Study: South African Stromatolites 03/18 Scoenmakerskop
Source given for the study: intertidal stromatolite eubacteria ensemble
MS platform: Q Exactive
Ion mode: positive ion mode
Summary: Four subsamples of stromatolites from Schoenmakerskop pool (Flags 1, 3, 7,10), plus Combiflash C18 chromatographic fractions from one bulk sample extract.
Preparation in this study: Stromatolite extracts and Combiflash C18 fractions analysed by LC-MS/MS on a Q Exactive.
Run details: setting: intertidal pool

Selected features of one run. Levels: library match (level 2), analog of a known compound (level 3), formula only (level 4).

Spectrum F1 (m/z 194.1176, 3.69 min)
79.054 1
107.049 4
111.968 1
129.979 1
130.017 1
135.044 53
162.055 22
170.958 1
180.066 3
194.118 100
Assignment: Composition C11H16NO2+; not identified further.
Fragment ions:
  194.118 C11H16NO2+ (precursor)
  135.044 C8H7O2+ loss of C3H9N
  107.049 C7H7O+ loss of C4H9NO

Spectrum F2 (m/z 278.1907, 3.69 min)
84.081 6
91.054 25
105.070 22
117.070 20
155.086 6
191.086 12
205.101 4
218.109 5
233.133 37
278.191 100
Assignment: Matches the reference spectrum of Amitriptyline. Formula C20H23N, ion [M+H]+, structure CN(C)CCC=C1c2ccccc2CCc2ccccc21.
Fragment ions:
  278.191 C20H24N+ (precursor)
  233.133 C18H17+ loss of C2H7N
  218.109 C17H14+•
  205.101 C16H13+ (piece *C=C1c2ccccc2CCc2ccccc21)
  191.086 C15H11+ loss of C5H13N
  155.086 C12H11+
  117.070 C9H9+
  105.070 C8H9+
  91.054 C7H7+ benzyl/tropylium
  84.081 C5H10N+

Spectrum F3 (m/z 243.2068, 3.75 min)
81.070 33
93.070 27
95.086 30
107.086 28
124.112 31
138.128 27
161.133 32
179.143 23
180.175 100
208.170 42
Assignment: Composition C13H27N2O2+; not identified further. Another ion of the same compound would help confirm this.
Fragment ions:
  208.170 C13H22NO+ loss of H2O + NH3
  180.175 C12H22N+ loss of CH5NO2
  179.143 C12H19O+ loss of CH8N2O
  161.133 C12H17+ loss of CH10N2O2
  138.128 C9H16N+
  124.112 C8H14N+
  107.086 C8H11+
  95.086 C7H11+
  93.070 C7H9+
  81.070 C6H9+

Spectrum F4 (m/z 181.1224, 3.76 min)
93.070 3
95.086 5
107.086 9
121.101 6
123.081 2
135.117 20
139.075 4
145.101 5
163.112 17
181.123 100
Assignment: Putatively Dihydroactinidiolide (C11H16O2, [M+H]+): CC1(C)CCCC2(C)OC(=O)C=C12.
Fragment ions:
  181.123 C11H17O2+ (precursor)
  163.112 C11H15O+ loss of H2O
  145.101 C11H13+ loss of 2 H2O
  139.075 C8H11O2+ loss of C3H6
  135.117 C10H15+ loss of CH2O2
  123.081 C8H11O+ loss of C3H6O
  121.101 C9H13+ loss of C2H4O2
  107.086 C8H11+ loss of C3H6O2
  95.086 C7H11+ loss of C4H6O2
  93.070 C7H9+ loss of C4H8O2

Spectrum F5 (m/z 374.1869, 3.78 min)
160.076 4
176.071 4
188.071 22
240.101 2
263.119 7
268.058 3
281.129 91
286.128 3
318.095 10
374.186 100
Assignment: Likely formula C23H23N3O2 ([M+H]+, ion C23H24N3O2+).
Possible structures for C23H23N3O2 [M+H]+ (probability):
  0.07 CC1=C(C(=O)Nc2ccccc2)C(c2cccc(N)c2)C2=C(CCCC2=O)N1 (in silico)
  0.03 CC1=C(C(=O)Nc2ccccc2)C(c2ccc(N)cc2)C2=C(CCCC2=O)N1 (in silico)
  0.90 not listed
Fragment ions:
  374.186 C23H24N3O2+ (precursor)
  281.129 C17H17N2O2+ loss of C6H7N
  263.119 C17H15N2O+
  188.071 C11H10NO2+
  176.071 C10H10NO2+
  160.076 C10H10NO+

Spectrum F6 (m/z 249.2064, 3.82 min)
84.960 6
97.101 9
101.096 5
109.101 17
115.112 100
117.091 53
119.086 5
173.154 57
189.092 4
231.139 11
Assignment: Likely formula C13H28O4 ([M+H]+, ion C13H29O4+). Likely class: Organooxygen compounds.
Possible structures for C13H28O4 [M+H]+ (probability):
  0.30 Tri(propylene glycol) butyl ether, CCCCOCC(C)OCC(C)OCC(C)O
  0.08 2-[2-(2-butoxypropoxy)propoxy]propan-1-ol, CCCCOC(C)COC(C)COC(C)CO
  0.04 1-[1-(2-butoxypropoxy)propan-2-yloxy]propan-2-ol, CCCCOC(C)COCC(C)OCC(C)O
  0.58 not listed
Fragment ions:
  173.154 C10H21O2+ loss of C3H8O2
  119.086 C9H11+
  117.091 C6H13O2+
  115.112 C7H15O+
  109.101 C8H13+
  101.096 C6H13O+
  97.101 C7H13+

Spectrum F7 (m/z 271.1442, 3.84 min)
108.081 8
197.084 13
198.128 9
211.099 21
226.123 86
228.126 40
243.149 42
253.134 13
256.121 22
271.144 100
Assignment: Likely formula C16H18N2O2 ([M+H]+, ion C16H19N2O2+).
Fragment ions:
  271.144 C16H19N2O2+ (precursor)
  256.121 C15H16N2O2+•
  253.134 C16H17N2O+ loss of H2O
  243.149 C15H19N2O+ loss of CO
  228.126 C14H16N2O+•
  226.123 C15H16NO+ loss of CH3NO
  211.099 C14H13NO+•
  198.128 C14H16N+ loss of C2H3NO2
  197.084 C13H11NO+•
  108.081 C7H10N+

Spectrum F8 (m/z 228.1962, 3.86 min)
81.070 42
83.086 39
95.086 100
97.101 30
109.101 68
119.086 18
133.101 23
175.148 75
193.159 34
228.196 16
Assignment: Composition C13H26NO2+; not identified further. Likely class: Fatty Acyls.
Fragment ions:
  228.196 C13H26NO2+ (precursor)
  193.159 C13H21O+ loss of H2O + NH3
  175.148 C13H19+ loss of 2 H2O + NH3
  133.101 C10H13+ loss of C3H13NO2
  119.086 C9H11+
  109.101 C8H13+
  97.101 C7H13+
  95.086 C7H11+
  83.086 C6H11+
  81.070 C6H9+

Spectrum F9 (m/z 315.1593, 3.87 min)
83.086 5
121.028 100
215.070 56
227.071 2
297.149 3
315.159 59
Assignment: Likely formula C19H22O4 ([M+H]+, ion C19H23O4+).
Fragment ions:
  315.159 C19H23O4+ (precursor)
  215.070 C13H11O3+
  121.028 C7H5O2+
  83.086 C6H11+

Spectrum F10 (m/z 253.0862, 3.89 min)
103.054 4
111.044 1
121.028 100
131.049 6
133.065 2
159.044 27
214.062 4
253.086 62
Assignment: Composition C16H13O3+; not identified further.
Fragment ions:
  253.086 C16H13O3+ (precursor)
  159.044 C10H7O2+ loss of C6H6O
  131.049 C9H7O+
  121.028 C7H5O2+
  103.054 C8H7+

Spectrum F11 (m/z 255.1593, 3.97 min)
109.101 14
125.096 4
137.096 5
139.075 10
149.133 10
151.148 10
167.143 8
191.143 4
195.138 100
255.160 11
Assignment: Composition C14H23O4+; not identified further.
Fragment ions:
  255.160 C14H23O4+ (precursor)
  195.138 C12H19O2+ loss of C2H4O2
  167.143 C11H19O+ loss of C3H4O3
  151.148 C11H19+
  149.133 C11H17+
  139.075 C8H11O2+
  137.096 C9H13O+
  109.101 C8H13+

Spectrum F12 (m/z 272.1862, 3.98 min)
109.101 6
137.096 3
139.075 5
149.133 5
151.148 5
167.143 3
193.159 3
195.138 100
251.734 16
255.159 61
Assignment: Composition C14H26NO4+; not identified further.
Fragment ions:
  255.159 C14H23O4+ loss of NH3
  195.138 C12H19O2+ loss of C2H7NO2
  151.148 C11H19+
  149.133 C11H17+
  139.075 C8H11O2+
  109.101 C8H13+
